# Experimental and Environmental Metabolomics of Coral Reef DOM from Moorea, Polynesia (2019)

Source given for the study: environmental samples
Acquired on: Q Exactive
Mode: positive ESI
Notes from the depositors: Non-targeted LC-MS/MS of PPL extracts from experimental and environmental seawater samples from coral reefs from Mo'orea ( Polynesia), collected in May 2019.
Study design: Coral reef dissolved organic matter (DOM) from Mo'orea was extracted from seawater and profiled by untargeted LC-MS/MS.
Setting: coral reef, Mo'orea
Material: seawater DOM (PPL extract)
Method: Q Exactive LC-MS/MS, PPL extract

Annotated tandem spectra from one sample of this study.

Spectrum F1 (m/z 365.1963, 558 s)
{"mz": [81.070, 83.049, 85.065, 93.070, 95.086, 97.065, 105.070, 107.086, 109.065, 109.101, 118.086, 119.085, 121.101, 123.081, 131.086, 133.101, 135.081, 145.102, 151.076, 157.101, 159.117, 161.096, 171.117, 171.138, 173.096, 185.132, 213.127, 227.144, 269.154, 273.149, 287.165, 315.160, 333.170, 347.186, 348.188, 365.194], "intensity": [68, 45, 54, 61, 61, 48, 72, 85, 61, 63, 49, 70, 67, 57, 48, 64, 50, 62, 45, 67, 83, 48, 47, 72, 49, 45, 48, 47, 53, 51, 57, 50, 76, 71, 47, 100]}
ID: Ion formula C20H29O6+; adduct and structure open.
Fragment ions: m/z 365.194 precursor; m/z 347.186 C20H27O5+ loss of H2O; m/z 333.170 C19H25O5+ loss of CH4O; m/z 315.160 C19H23O4+ loss of CH6O2; m/z 287.165 C18H23O3+ loss of C2H6O3; m/z 273.149 C17H21O3+ loss of C3H8O3; m/z 269.154 C18H21O2+ loss of C2H8O4; m/z 227.144 C16H19O+ loss of C4H10O5; m/z 213.127 C15H17O+ loss of C5H12O5; m/z 185.132 C14H17+ loss of C6H12O6; m/z 173.096 C12H13O+ loss of C8H16O5; m/z 171.138 C10H19O2+ loss of C10H10O4; m/z 171.117 C13H15+ loss of C7H14O6; m/z 161.096 C11H13O+; m/z 159.117 C12H15+; m/z 157.101 C12H13+; m/z 151.076 C9H11O2+; m/z 145.102 C11H13+; m/z 135.081 C9H11O+; m/z 133.101 C10H13+; m/z 131.086 C10H11+; m/z 123.081 C8H11O+; m/z 121.101 C9H13+; m/z 119.085 C9H11+; m/z 109.101 C8H13+; m/z 109.065 C7H9O+; m/z 107.086 C8H11+; m/z 105.070 C8H9+; m/z 97.065 C6H9O+; m/z 95.086 C7H11+; m/z 93.070 C7H9+; m/z 85.065 C5H9O+; m/z 83.049 C5H7O+; m/z 81.070 C6H9+

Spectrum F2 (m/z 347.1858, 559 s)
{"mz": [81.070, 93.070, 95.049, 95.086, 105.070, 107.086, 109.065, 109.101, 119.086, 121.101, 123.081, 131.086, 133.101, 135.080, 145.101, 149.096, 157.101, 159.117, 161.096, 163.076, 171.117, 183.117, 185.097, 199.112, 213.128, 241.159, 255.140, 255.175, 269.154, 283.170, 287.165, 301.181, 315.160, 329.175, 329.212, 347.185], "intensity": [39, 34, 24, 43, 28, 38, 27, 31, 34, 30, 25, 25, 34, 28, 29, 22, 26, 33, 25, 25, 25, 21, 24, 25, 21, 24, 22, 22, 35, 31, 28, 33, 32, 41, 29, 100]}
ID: Ion formula C20H27O5+; adduct and structure open.
Fragment ions: m/z 347.185 precursor; m/z 329.175 C20H25O4+ loss of H2O; m/z 315.160 C19H23O4+ loss of CH4O; m/z 301.181 C19H25O3+ loss of CH2O2; m/z 287.165 C18H23O3+ loss of C2H4O2; m/z 283.170 C19H23O2+ loss of CH2O2 + H2O; m/z 269.154 C18H21O2+ loss of C2H6O3; m/z 255.175 C18H23O+ loss of C2H4O4; m/z 241.159 C17H21O+ loss of C3H6O4; m/z 213.128 C15H17O+ loss of C5H10O4; m/z 199.112 C14H15O+ loss of C6H12O4; m/z 185.097 C13H13O+ loss of C7H14O4; m/z 183.117 C14H15+ loss of C6H12O5; m/z 171.117 C13H15+ loss of C7H12O5; m/z 163.076 C10H11O2+ loss of C10H16O3; m/z 161.096 C11H13O+ loss of C9H14O4; m/z 159.117 C12H15+ loss of C8H12O5; m/z 157.101 C12H13+ loss of C8H14O5; m/z 149.096 C10H13O+ loss of C10H14O4; m/z 145.101 C11H13+; m/z 135.080 C9H11O+; m/z 133.101 C10H13+; m/z 131.086 C10H11+; m/z 123.081 C8H11O+; m/z 121.101 C9H13+; m/z 119.086 C9H11+; m/z 109.101 C8H13+; m/z 109.065 C7H9O+; m/z 107.086 C8H11+; m/z 105.070 C8H9+; m/z 95.086 C7H11+; m/z 95.049 C6H7O+; m/z 93.070 C7H9+; m/z 81.070 C6H9+

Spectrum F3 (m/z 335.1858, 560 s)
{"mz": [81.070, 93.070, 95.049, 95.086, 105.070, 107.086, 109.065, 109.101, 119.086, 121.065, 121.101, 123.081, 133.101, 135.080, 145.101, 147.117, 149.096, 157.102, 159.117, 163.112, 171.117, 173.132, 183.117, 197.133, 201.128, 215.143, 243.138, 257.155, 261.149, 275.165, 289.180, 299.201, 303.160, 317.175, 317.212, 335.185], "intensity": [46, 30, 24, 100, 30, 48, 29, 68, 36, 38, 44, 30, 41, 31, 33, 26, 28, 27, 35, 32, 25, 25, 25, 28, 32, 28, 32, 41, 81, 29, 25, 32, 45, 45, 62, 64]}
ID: Ion formula C19H27O5+; adduct and structure open.
Fragment ions: m/z 335.185 precursor; m/z 317.175 C19H25O4+ loss of H2O; m/z 303.160 C18H23O4+ loss of CH4O; m/z 289.180 C18H25O3+ loss of CH2O2; m/z 275.165 C17H23O3+ loss of C2H4O2; m/z 261.149 C16H21O3+ loss of C3H6O2; m/z 257.155 C17H21O2+ loss of C2H6O3; m/z 243.138 C16H19O2+ loss of C3H8O3; m/z 215.143 C15H19O+ loss of C4H8O4; m/z 201.128 C14H17O+ loss of C5H10O4; m/z 197.133 C15H17+ loss of C4H10O5; m/z 183.117 C14H15+ loss of C5H12O5; m/z 173.132 C13H17+ loss of C6H10O5; m/z 171.117 C13H15+ loss of C6H12O5; m/z 163.112 C11H15O+ loss of C8H12O4; m/z 159.117 C12H15+ loss of C7H12O5; m/z 157.102 C12H13+ loss of C7H14O5; m/z 149.096 C10H13O+ loss of C9H14O4; m/z 147.117 C11H15+ loss of C8H12O5; m/z 145.101 C11H13+ loss of C8H14O5; m/z 135.080 C9H11O+; m/z 133.101 C10H13+; m/z 123.081 C8H11O+; m/z 121.101 C9H13+; m/z 121.065 C8H9O+; m/z 119.086 C9H11+; m/z 109.101 C8H13+; m/z 109.065 C7H9O+; m/z 107.086 C8H11+; m/z 105.070 C8H9+; m/z 95.086 C7H11+; m/z 95.049 C6H7O+; m/z 93.070 C7H9+; m/z 81.070 C6H9+
